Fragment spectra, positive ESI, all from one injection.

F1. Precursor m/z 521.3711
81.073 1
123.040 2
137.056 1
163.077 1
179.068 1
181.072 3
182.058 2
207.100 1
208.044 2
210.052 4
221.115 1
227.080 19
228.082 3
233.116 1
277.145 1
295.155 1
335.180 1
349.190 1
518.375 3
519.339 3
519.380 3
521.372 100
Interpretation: Likely formula C31H50N2O3 ([M+Na]+, ion C31H50N2NaO3+). This ion alone may not settle the call. Confidence 0.90. RT 9.6 min.

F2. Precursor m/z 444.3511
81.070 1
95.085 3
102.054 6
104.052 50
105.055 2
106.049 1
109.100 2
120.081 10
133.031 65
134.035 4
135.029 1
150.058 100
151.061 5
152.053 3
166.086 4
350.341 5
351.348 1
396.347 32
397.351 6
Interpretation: C25H49NO3S, [M+H]+, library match (level 2). SMILES CCCCCCCCCCCCCCCCCCCC(=O)NC(CCSC)C(=O)O Chain, branch and double-bond positions are not determined. RT 9.6 min.

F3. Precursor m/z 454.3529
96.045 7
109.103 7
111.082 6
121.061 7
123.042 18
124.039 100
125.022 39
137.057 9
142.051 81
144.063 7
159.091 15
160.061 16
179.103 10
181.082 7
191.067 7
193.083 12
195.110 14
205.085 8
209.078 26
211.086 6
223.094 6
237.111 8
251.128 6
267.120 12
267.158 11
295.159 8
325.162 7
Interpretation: The ion is C26H48NO5+. Confidence 0.96. RT 9.5 min.

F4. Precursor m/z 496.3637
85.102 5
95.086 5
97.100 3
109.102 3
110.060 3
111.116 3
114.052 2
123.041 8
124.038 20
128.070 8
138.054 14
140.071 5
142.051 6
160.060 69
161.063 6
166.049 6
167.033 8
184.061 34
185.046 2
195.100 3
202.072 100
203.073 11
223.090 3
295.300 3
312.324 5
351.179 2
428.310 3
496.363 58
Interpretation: Unknown. RT 9.3 min.

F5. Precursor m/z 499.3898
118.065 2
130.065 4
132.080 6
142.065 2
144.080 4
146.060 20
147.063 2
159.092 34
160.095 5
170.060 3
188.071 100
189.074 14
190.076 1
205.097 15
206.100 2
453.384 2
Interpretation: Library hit: CCCCCCCCCCCCCCCCCCCC(=O)NC(Cc1c[nH]c2ccccc12)C(=O)O; C31H50N2O3; [M+H]+. Chain, branch and double-bond positions are not determined. RT 9.5 min.

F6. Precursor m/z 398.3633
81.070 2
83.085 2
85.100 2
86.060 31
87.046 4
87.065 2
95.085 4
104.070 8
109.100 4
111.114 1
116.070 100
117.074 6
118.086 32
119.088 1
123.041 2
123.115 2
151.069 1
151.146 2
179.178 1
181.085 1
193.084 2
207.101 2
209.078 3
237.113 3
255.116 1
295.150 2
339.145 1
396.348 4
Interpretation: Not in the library, but it fragments like Val-C17:0 (CCCCCCCCCCCCCCCCC(=O)NC(C(=O)O)C(C)C) offset by +28.0313 = +C2H4. Formula C24H47NO3, [M+H]+. Likely change: C2H4 more (chain two carbons longer, or two methyls). The scaffold is a hypothesis. RT 9.4 min.

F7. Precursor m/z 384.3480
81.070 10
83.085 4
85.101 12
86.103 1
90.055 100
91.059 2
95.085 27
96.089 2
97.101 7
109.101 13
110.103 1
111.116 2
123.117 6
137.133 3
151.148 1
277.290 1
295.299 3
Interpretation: The ion is C23H46NO3+. Confidence 1.00. RT 9.4 min.

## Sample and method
Instrument: maXis
Material: synthetic N-acyl amide mixture from C20:0 fatty acid
Run type: standard
Method: LC-MS/MS positive mode, maXis Q-ToF
Study: Synthetic mixtures of acyl amides
